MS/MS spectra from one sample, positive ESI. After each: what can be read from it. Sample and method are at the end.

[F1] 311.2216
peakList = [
    (55.018, 29, "C3H3O+"),
    (55.054, 56, "C4H7+"),
    (57.034, 34, "C3H5O+"),
    (67.054, 56, "C5H7+"),
    (69.070, 29, "C5H9+"),
    (79.054, 47, "C6H7+"),
    (81.070, 67, "C6H9+"),
    (83.049, 21, "C5H7O+"),
    (83.085, 37, "C6H11+"),
    (85.065, 24, "C5H9O+"),
    (91.054, 28, "C7H7+"),
    (93.070, 57, "C7H9+"),
    (95.085, 57, "C7H11+"),
    (99.080, 72, "C6H11O+"),
    (105.070, 37, "C8H9+"),
    (107.085, 48, "C8H11+"),
    (109.064, 21, "C7H9O+"),
    (109.101, 27, "C8H13+"),
    (111.080, 31, "C7H11O+"),
    (119.085, 36, "C9H11+ (loss of C9H20O4)"),
    (121.101, 32, "C9H13+ (loss of C9H18O4)"),
    (125.096, 49, "C8H13O+ (loss of C10H18O3)"),
    (127.075, 23, "C7H11O2+ (loss of C11H20O2)"),
    (133.101, 26, "C10H13+ (loss of C8H18O4)"),
    (145.101, 20, "C11H13+ (loss of C7H18O4)"),
    (275.200, 100, "C18H27O2+ (loss of 2 H2O)"),
    (293.211, 85, "C18H29O3+ (loss of H2O)"),
    (311.222, 23, "precursor")
]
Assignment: The ion is C18H31O4+. (p = 1.00). RT = 5.0 min

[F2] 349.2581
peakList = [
    (55.054, 21, "C4H7+"),
    (67.054, 49, "C5H7+"),
    (69.070, 32, "C5H9+"),
    (71.086, 15, "C5H11+"),
    (79.054, 31, "C6H7+"),
    (81.070, 58, "C6H9+"),
    (83.085, 18, "C6H11+"),
    (85.101, 13, "C6H13+"),
    (91.054, 23, "C7H7+"),
    (93.070, 42, "C7H9+"),
    (95.085, 49, "C7H11+"),
    (97.065, 14, "C6H9O+"),
    (99.081, 17, "C6H11O+"),
    (105.070, 25, "C8H9+"),
    (107.085, 30, "C8H11+"),
    (109.101, 12, "C8H13+"),
    (113.096, 23, "C7H13O+"),
    (119.085, 26, "C9H11+"),
    (121.101, 27, "C9H13+"),
    (123.080, 18, "C8H11O+"),
    (131.085, 14, "C10H11+"),
    (133.101, 20, "C10H13+"),
    (135.117, 21, "C10H15+"),
    (147.117, 19, "C11H15+"),
    (241.195, 12),
    (259.205, 20, "C18H27O+ (loss of H10O5)"),
    (277.216, 100, "C18H29O2+ (loss of H8O4)"),
    (295.227, 66, "C18H31O3+ (loss of 3 H2O)")
]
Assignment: C18H37O6+; most likely C18H36O6 as [M+H]+. No structure assigned. Class: Fatty Acyls. (p = 0.98). RT = 5.0 min.
Structure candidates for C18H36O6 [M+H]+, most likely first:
  9,10,12,13-Tetrahydroxyoctadecanoic acid, CCCCCC(O)C(O)CC(O)C(O)CCCCCCCC(=O)O 0.19
  O=C(O)CCCCCCCC(O)CCC(O)C(O)CCCCCO (in silico) 0.05
  none of these 0.76

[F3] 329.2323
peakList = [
    (55.018, 28, "C3H3O+"),
    (55.055, 33, "C4H7+"),
    (57.034, 36, "C3H5O+"),
    (67.054, 60, "C5H7+"),
    (69.070, 36, "C5H9+"),
    (71.049, 28, "C4H7O+"),
    (79.054, 48, "C6H7+"),
    (81.070, 82, "C6H9+"),
    (91.054, 43, "C7H7+"),
    (93.070, 58, "C7H9+"),
    (95.085, 59, "C7H11+"),
    (97.065, 27, "C6H9O+"),
    (99.080, 38, "C6H11O+"),
    (105.070, 37, "C8H9+"),
    (107.085, 46, "C8H11+"),
    (109.065, 35, "C7H9O+"),
    (109.101, 27, "C8H13+"),
    (119.085, 27, "C9H11+"),
    (121.101, 32, "C9H13+"),
    (125.096, 83, "C8H13O+"),
    (131.085, 36, "C10H11+ (loss of C8H22O5)"),
    (133.101, 26, "C10H13+ (loss of C8H20O5)"),
    (145.101, 29, "C11H13+ (loss of C7H20O5)"),
    (147.117, 25, "C11H15+ (loss of C7H18O5)"),
    (151.112, 26, "C10H15O+ (loss of C8H18O4)"),
    (159.116, 26, "C12H15+ (loss of C6H18O5)"),
    (275.200, 97, "C18H27O2+ (loss of 3 H2O)"),
    (293.211, 100, "C18H29O3+ (loss of 2 H2O)")
]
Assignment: The ion is C18H33O5+. (p = 1.00). RT = 4.9 min

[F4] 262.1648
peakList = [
    (55.018, 5),
    (55.054, 4),
    (67.054, 13),
    (79.054, 5, "C6H7+ (loss of C6H17NO5)"),
    (81.070, 9),
    (83.049, 15, "C5H7O+ (loss of C7H17NO4)"),
    (93.070, 10, "C7H9+ (loss of C5H15NO5)"),
    (95.085, 4, "C7H11+ (loss of C5H13NO5)"),
    (97.065, 5, "C6H9O+ (loss of C6H15NO4)"),
    (107.085, 6, "C8H11+ (loss of C4H13NO5)"),
    (109.101, 7, "C8H13+ (loss of C4H11NO5)"),
    (111.044, 43, "C6H7O2+ (loss of C6H17NO3)"),
    (111.080, 12, "C7H11O+ (loss of C5H13NO4)"),
    (119.085, 4, "C9H11+ (loss of C3H13NO5)"),
    (121.101, 7, "C9H13+ (loss of C3H11NO5)"),
    (131.086, 4),
    (135.117, 10, "C10H15+ (loss of C2H9NO5)"),
    (145.101, 7, "C11H13+ (loss of CH11NO5)"),
    (147.117, 4, "C11H15+ (loss of CH9NO5)"),
    (149.096, 4, "C10H13O+ (loss of C2H11NO4)"),
    (153.127, 15, "C10H17O+ (loss of C2H7NO4)"),
    (163.112, 28, "C11H15O+ (loss of CH9NO4)"),
    (173.096, 5, "C12H13O+ (loss of H11NO4)"),
    (181.122, 33, "C11H17O2+ (loss of CH7NO3)"),
    (191.106, 33, "C12H15O2+ (loss of H9NO3)"),
    (209.117, 23, "C12H17O3+ (loss of 2 H2O + NH3)"),
    (227.127, 100, "C12H19O4+ (loss of H2O + NH3)"),
    (245.137, 5)
]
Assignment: Level 3: C12H20O5 | [M+NH4]+ | 4-Oxododecanedioic acid or isomer | O=C(O)CCCCCCCC(=O)CCC(=O)O. Class: Keto acids and derivatives. RT = 5.0 min

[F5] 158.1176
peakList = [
    (55.054, 3),
    (55.935, 5),
    (56.050, 44, "C3H6N+ (loss of C5H10O2)"),
    (69.070, 19, "C5H9+ (loss of C3H7NO2)"),
    (70.065, 8, "C4H8N+ (loss of C4H8O2)"),
    (72.937, 3),
    (83.085, 3),
    (86.096, 43, "C5H12N+ (loss of C3H4O2)"),
    (95.085, 3),
    (102.055, 22, "C4H8NO2+ (loss of C4H8)"),
    (112.112, 100, "C7H14N+ (loss of CH2O2)"),
    (128.951, 5),
    (130.065, 3),
    (130.122, 8, "C7H16NO+ (loss of CO)"),
    (158.117, 19, "precursor")
]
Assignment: C8H16NO2+; most likely C8H15NO2 as [M+H]+. No structure assigned. (p = 0.86). RT = 4.9 min.
Structure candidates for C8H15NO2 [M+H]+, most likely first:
  2-(ethenylamino)-4-methylpentanoic acid, C=CNC(CC(C)C)C(=O)O 0.13
  2-methyl-4-(2-methylpropyl)-1,3-oxazolidin-5-one, CC(C)CC1NC(C)OC1=O 0.04
  none of these 0.83

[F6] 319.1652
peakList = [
    (79.054, 2),
    (93.070, 2),
    (106.065, 15, "C7H8N+"),
    (107.073, 3),
    (108.081, 2),
    (120.081, 3),
    (124.076, 8, "C7H10NO+ (loss of C10H13NO3)"),
    (132.081, 5, "C9H10N+ (loss of C8H13NO4)"),
    (134.060, 13, "C8H8NO+ (loss of C9H15NO3)"),
    (135.068, 5),
    (136.075, 3),
    (148.076, 100, "C9H10NO+ (loss of C8H13NO3)"),
    (149.083, 3),
    (150.091, 3),
    (166.086, 84, "C9H12NO2+ (loss of C8H11NO2)"),
    (176.071, 6, "C10H10NO2+ (loss of C7H13NO2)"),
    (194.081, 41, "C10H12NO3+ (loss of C7H11NO)"),
    (231.149, 3),
    (259.144, 2),
    (273.159, 23, "C16H21N2O2+ (loss of CH2O2)"),
    (291.170, 5, "C16H23N2O3+ (loss of CO)"),
    (301.154, 21, "C17H21N2O3+ (loss of H2O)"),
    (319.165, 6, "precursor")
]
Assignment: C17H23N2O4+; most likely C17H22N2O4 as [M+H]+. No structure assigned. (p = 0.86). RT = 4.9 min

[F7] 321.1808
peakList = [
    (55.054, 28, "C4H7+"),
    (67.054, 3),
    (69.070, 2),
    (79.054, 3),
    (81.070, 4),
    (83.085, 44, "C6H11+"),
    (93.070, 3),
    (95.085, 3),
    (108.081, 100, "C7H10N+"),
    (126.091, 36, "C7H12NO+ (loss of C10H13NO3)"),
    (134.096, 5, "C9H12N+ (loss of C8H13NO4)"),
    (136.076, 47, "C8H10NO+ (loss of C9H15NO3)"),
    (138.091, 3),
    (150.091, 80, "C9H12NO+ (loss of C8H13NO3)"),
    (164.070, 7, "C9H10NO2+ (loss of C8H15NO2)"),
    (166.086, 2),
    (168.102, 73, "C9H14NO2+ (loss of C8H11NO2)"),
    (178.086, 41, "C10H12NO2+ (loss of C7H13NO2)"),
    (196.097, 26, "C10H14NO3+ (loss of C7H11NO)"),
    (233.165, 4),
    (258.112, 2),
    (261.159, 3),
    (275.175, 30, "C16H23N2O2+ (loss of CH2O2)"),
    (285.159, 3),
    (293.186, 10, "C16H25N2O3+ (loss of CO)"),
    (303.169, 38, "C17H23N2O3+ (loss of H2O)"),
    (304.117, 3),
    (321.180, 17, "precursor")
]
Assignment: C17H25N2O4+; most likely C17H24N2O4 as [M+H]+. No structure assigned. (p = 0.90). RT = 4.9 min

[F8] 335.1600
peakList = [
    (55.054, 12, "C4H7+"),
    (67.054, 17, "C5H7+"),
    (81.070, 18, "C6H9+"),
    (91.054, 15, "C7H7+"),
    (93.070, 20, "C7H9+"),
    (95.085, 17, "C7H11+"),
    (109.101, 11, "C8H13+"),
    (119.086, 15, "C9H11+"),
    (130.065, 61, "C9H8N+"),
    (131.068, 23),
    (138.091, 32, "C8H12NO+ (loss of C9H11NO4)"),
    (148.076, 12, "C9H10NO+ (loss of C8H13NO4)"),
    (165.102, 11, "C9H13N2O+ (loss of C8H10O4)"),
    (166.086, 12, "C9H12NO2+ (loss of C8H11NO3)"),
    (175.148, 12, "C13H19+ (loss of C4H4N2O5)"),
    (179.118, 29, "C10H15N2O+ (loss of C7H8O4)"),
    (192.101, 17, "C11H14NO2+ (loss of C6H9NO3)"),
    (207.113, 85, "C11H15N2O2+ (loss of C6H8O3)"),
    (208.121, 22, "C11H16N2O2+•"),
    (219.112, 18, "C12H15N2O2+ (loss of C5H8O3)"),
    (229.133, 21, "C14H17N2O+ (loss of C3H6O4)"),
    (243.113, 12, "C14H15N2O2+ (loss of C3H8O3)"),
    (257.128, 59, "C15H17N2O2+ (loss of C2H6O3)"),
    (285.123, 32, "C16H17N2O3+ (loss of CH6O2)"),
    (303.134, 48, "C16H19N2O4+ (loss of CH4O)"),
    (317.181, 18),
    (318.182, 18),
    (335.160, 100, "precursor")
]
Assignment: C17H23N2O5+; most likely C17H22N2O5 as [M+H]+. No structure assigned. (p = 0.72). RT = 5.0 min

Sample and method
Sample origin: Mus musculus
Acquired on: Q Exactive
Project: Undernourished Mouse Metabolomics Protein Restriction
